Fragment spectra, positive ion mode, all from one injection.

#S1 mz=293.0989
strong (>30%): 132.0650 [C5H10NO3+] 160.0598 [C6H10NO4+ (*CCN(CC(=O)O)CC(=O)O)] 293.0980 [C10H17N2O8+ (precursor)]
medium (5-30%): 86.0607 [C4H8NO+] 114.0547 [C5H8NO2+]
weak (<5%): 56.0519 74.0611 [C3H8NO+] 88.0396 [C3H6NO2+] 102.0550 [C4H8NO2+] 247.0923 [C9H15N2O6+]
Which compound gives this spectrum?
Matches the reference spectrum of EDTA. Formula C10H16N2O8, ion [M+H]+, structure O=C(O)CN(CCN(CC(=O)O)CC(=O)O)CC(=O)O. Belongs to Organic acids and derivatives > Carboxylic acids and derivatives. It comes off at 0.4 min.

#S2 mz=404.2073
strong (>30%): 105.0702 [C8H9+] 121.0647 [C8H9O+] 387.1793 [C22H27O6+] 404.2057 [C22H30NO6+ (precursor)]
medium (5-30%): 129.0541 [C6H9O3+] 147.0649 [C6H11O4+] 267.1216 [C14H19O5+]
weak (<5%): 69.0351 93.0701 [C7H9+] 281.1012 369.1669
What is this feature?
Likely formula C22H26O6 ([M+NH4]+, ion C22H30NO6+). It comes off at 0.5 min.
Ranked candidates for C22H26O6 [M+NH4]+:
Cc1ccc(C2OC3COC(c4ccc(C)cc4)OC3C(C(O)CO)O2)cc1 (0.47)
Cc1cccc(C2OC3COC(c4cccc(C)c4)OC3C(C(O)CO)O2)c1 (0.06)
Cc1ccccc1C1OC2COC(c3ccccc3C)OC2C(C(O)CO)O1 (0.05)
Cc1ccc(C2OCC(C3OC(c4ccc(C)cc4)OC3C(O)CO)O2)cc1 (0.04)
something else (0.38)

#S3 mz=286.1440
strong (>30%): 201.0544 [C12H9O3+ (*C(=O)C=CC=Cc1ccc2c(c1)OCO2)] 286.1440 [C17H20NO3+ (precursor)]
medium (5-30%): 115.0543 [C9H7+] 135.0438 [C8H7O2+] 143.0485 [C10H7O+] 171.0426
weak (<5%): 112.0753 [C6H10NO+ (*C(=O)N1CCCCC1)] 159.0435 [C10H7O2+] 173.0597 [C11H9O2+ (*C=CC=Cc1ccc2c(c1)OCO2)] 251.1994 269.2080
Annotation?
[M+H]+, C17H19NO3, C1CCCN(C(=O)C=CC=Cc2ccc3c(c2)OCO3)C1, Piperine [level 2]. Class: Alkaloids and derivatives. It comes off at 0.6 min.

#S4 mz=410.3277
strong (>30%): 357.2776 [C24H37O2+] 410.3257 [C24H44NO4+ (precursor)]
medium (5-30%): 339.2682 [C24H35O+] 375.2903 [C24H39O3+]
weak (<5%): 195.1358 215.1767 221.1542 247.1685 321.2560 393.2969
Identity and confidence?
[M+NH4]+ of C24H40O4: ChenoDeoxyCholic acid, CC(CCC(=O)O)C1CCC2C3C(O)CC4CC(O)CCC4(C)C3CCC12C, or an isomer much like it. Class: Steroids and steroid derivatives. It comes off at 0.7 min.
Ranked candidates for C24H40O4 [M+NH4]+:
Deoxycholic acid, CC(CCC(=O)O)C1CCC2C3CCC4CC(O)CCC4(C)C3CC(O)C12C (0.30)
ChenoDeoxyCholic acid, CC(CCC(=O)O)C1CCC2C3C(O)CC4CC(O)CCC4(C)C3CCC12C (0.11)
Hyodeoxycholic acid, CC(CCC(=O)O)C1CCC2C3CC(O)C4CC(O)CCC4(C)C3CCC12C (0.09)
11beta,12beta-Dihydroxy-5beta-cholan-24-oic Acid, CC(CCC(=O)O)C1CCC2C3CCC4CCCCC4(C)C3C(O)C(O)C12C (0.05)
CC(CCC(=O)O)C1CCC2C3CCC4CC(O)CCC4(C)C3C(O)CC12C (0.05)
something else (0.40)

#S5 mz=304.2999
strong (>30%): 304.2990 [C21H38N+ (precursor)]
medium (5-30%): 91.0549 [C7H7+] 212.2369 [C14H30N+] 219.1736
weak (<5%): 58.0675 113.0587 203.1446 262.9861 287.1441 287.1984
What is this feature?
[M]+ of C21H38N: Benzododecinium, CCCCCCCCCCCC[N+](C)(C)Cc1ccccc1, or an isomer much like it. Class: Benzene and substituted derivatives. It comes off at 0.9 min.
Ranked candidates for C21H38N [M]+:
Benzododecinium, CCCCCCCCCCCC[N+](C)(C)Cc1ccccc1 (0.92)
something else (0.08)

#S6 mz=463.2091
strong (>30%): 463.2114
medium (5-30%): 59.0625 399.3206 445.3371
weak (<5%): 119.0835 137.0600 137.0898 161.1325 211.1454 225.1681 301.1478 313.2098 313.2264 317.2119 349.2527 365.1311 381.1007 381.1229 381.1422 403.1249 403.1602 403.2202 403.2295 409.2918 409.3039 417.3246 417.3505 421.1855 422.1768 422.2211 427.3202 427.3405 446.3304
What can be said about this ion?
Unassigned. It comes off at 0.9 min.

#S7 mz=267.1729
strong (>30%): 98.9842 [H4O4P+] 267.1716 [C12H28O4P+ (precursor)]
medium (5-30%): 80.9747 155.0452 211.1091 [C8H20O4P+ (*OP(=O)(OCCCC)OCCCC)]
weak (<5%): 184.1798
What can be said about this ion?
Best structure, with high confidence: Tributyl phosphate, CCCCOP(=O)(OCCCC)OCCCC (C12H27O4P, [M+H]+). Class: Organic phosphoric acids and derivatives. It comes off at 1.1 min.
Ranked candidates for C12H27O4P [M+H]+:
Tributyl phosphate, CCCCOP(=O)(OCCCC)OCCCC (0.92)
something else (0.08)

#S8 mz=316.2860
strong (>30%): 281.2464 [C18H33O2+] 299.2579 [C18H35O3+]
medium (5-30%): 95.0846 [C7H11+] 155.1436 [C10H19O+] 235.2385 245.2265 [C18H29+] 253.2504 263.2350 316.2871 [C18H38NO3+ (precursor)]
weak (<5%): 67.0548 69.0717 71.0873 81.0708 [C6H9+] 83.0855 93.0720 97.1007 109.1003 119.0864 123.1170 133.1013 137.1331 141.1283 [C9H17O+] 147.1144 161.1304 163.1425 165.1279 175.1476 189.1627 193.1538 256.9617 299.1606
Which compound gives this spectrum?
Likely formula C18H34O3 ([M+NH4]+, ion C18H38NO3+). Class: Fatty Acyls. It comes off at 1.2 min.
Ranked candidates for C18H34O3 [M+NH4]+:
10-Oxooctadecanoic acid, CCCCCCCCC(=O)CCCCCCCCC(=O)O (0.19)
FA 18:1+1O, CCCCCCCCC1OC1CCCCCCCC(=O)O (0.13)
9-Oxooctadecanoic acid, CCCCCCCCCC(=O)CCCCCCCC(=O)O (0.10)
8-oxo-octadecanoic acid, CCCCCCCCCCC(=O)CCCCCCC(=O)O (0.03)
12-Oxooctadecanoic acid, CCCCCCC(=O)CCCCCCCCCCC(=O)O (0.03)
something else (0.52)

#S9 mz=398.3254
strong (>30%): 398.3268 [C23H44NO4+ (precursor)]
medium (5-30%): 85.0282 [C4H5O2+] 119.0850 [C9H11+] 135.0794 207.1011 [C12H15O3+] 208.1027 263.1286 264.1300
weak (<5%): 91.0560 101.0223 105.0688 107.0853 [C8H11+] 108.0866 111.0455 120.0886 129.0560 133.0644 [C9H9O+] 133.1011 [C10H13+] 134.0662 134.1047 136.0844 144.1029 [C7H14NO2+] 146.1048 149.0959 [C10H13O+] 150.0975 157.1016 [C12H13+] 158.1014 173.0942 199.1174 200.1090 217.1214 [C14H17O2+] 275.2674 339.2534 [C20H35O4+] 345.2796 [C23H37O2+] 363.2962 381.2134
Best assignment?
Level 3: CAR 16:1 | C23H43NO4 | [M+H]+. It comes off at 1.2 min.

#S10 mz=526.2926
strong (>30%): 526.2941 [C27H45NO7P+ (precursor)]
medium (5-30%): 385.2729 [C25H37O3+] 467.2755 508.2820 [C27H43NO6P+]
weak (<5%): 62.0632 104.1062 119.0858 131.0840 161.0162 171.1173 293.2252 311.2405 337.2715 354.2814 [C24H36NO+] 423.2478 465.2512 491.3793 509.3850
What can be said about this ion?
LPE 22:6, C27H44NO7P, [M+H]+; lysophosphatidylethanolamine by its class-specific fragments. It comes off at 1.3 min.

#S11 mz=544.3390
strong (>30%): 184.0735 [C5H15NO4P+] 544.3390 [C28H51NO7P+ (precursor)]
medium (5-30%): 104.1078 [C5H14NO+] 526.3306 [C28H49NO6P+]
weak (<5%): 86.0974 [C5H12N+] 125.0002 [C2H6O4P+] 166.0631 258.1107 485.2539 542.6103
Which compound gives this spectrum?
Lipid: LPC 20:4 (C28H50NO7P, [M+H]+). It comes off at 1.3 min.

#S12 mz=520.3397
strong (>30%): 184.0733 [C5H15NO4P+] 520.3394 [C26H51NO7P+ (precursor)]
medium (5-30%): 104.1080 [C5H14NO+] 502.3297 [C26H49NO6P+]
weak (<5%): 86.0976 124.9998 [C2H6O4P+] 166.0623 258.1094 337.2740 [C21H37O3+] 443.2545 461.2553 518.6852
What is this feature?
LPC 18:2, C26H50NO7P, [M+H]+; lysophosphatidylcholine by its class-specific fragments. It comes off at 1.5 min.

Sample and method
Method: QTOF positive mode
Run type: pooled QC
Data set: Metabolomics Workbench ST000683 - GNPS - Untargeted Lipidomics for hepatic lipid profile wild type versus knockout
Accession: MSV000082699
